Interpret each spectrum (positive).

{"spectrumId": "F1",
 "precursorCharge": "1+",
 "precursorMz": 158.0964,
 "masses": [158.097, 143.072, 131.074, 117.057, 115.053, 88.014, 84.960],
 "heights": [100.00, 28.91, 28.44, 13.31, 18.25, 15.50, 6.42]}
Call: Composition C11H12N+; not identified further. (p = 1.00). Observed at 1394 s. Energy setting: 15.
Fragment ions: 115.053 C9H7+ (loss of C2H5N); 158.097 precursor
Structure candidates for C11H11N [M+H]+, most likely first: 2,6-Dimethylquinoline, Cc1ccc2nc(C)ccc2c1: 13%; 5-ethenyl-2-methylindolizine, C=Cc1cccc2cc(C)cn12: 5%; something else: 82%

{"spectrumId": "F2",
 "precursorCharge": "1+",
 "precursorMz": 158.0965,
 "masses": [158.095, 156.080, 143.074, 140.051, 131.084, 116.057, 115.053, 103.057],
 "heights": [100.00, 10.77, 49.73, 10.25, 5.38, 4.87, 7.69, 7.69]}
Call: Likely formula C11H11N ([M+H]+, ion C11H12N+). (p = 0.96). Observed at 1435 s. Energy setting: 15.
Fragment ions: 115.053 C9H7+ (loss of C2H5N); 131.084 C10H11+ (loss of HCN); 158.095 precursor
Structure candidates for C11H11N [M+H]+, most likely first: 2,6-Dimethylquinoline, Cc1ccc2nc(C)ccc2c1: 13%; something else: 87%

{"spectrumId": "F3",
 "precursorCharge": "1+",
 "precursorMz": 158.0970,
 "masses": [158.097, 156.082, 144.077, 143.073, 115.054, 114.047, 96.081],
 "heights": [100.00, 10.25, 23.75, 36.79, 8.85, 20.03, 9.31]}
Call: Likely formula C11H11N ([M+H]+, ion C11H12N+). (p = 0.95). Observed at 1446 s. Energy setting: 15.
Fragment ions: 115.054 C9H7+ (loss of C2H5N); 158.097 precursor
Structure candidates for C11H11N [M+H]+, most likely first: 2,6-Dimethylquinoline, Cc1ccc2nc(C)ccc2c1: 15%; something else: 85%

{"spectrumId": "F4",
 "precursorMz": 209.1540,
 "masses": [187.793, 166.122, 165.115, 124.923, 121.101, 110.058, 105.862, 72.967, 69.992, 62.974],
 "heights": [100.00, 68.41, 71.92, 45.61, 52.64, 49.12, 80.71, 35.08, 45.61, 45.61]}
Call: No confident match or formula. Observed at 1486 s. Energy setting: 15.

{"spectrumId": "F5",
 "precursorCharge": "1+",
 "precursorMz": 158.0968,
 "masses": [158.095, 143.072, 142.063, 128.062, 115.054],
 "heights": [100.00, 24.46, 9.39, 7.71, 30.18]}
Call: Likely formula C11H11N ([M+H]+, ion C11H12N+). (p = 0.98). Observed at 1488 s. Energy setting: 15.
Fragment ions: 115.054 C9H7+ (loss of C2H5N); 142.063 C10H8N+ (loss of CH4); 158.095 precursor
Structure candidates for C11H11N [M+H]+, most likely first: 2,6-Dimethylquinoline, Cc1ccc2nc(C)ccc2c1: 32%; 2,4-dimethylquinoline, Cc1cc(C)c2ccccc2n1: 8%; something else: 60%

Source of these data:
Mass spectrometer: Waters SYNAPT G2-S
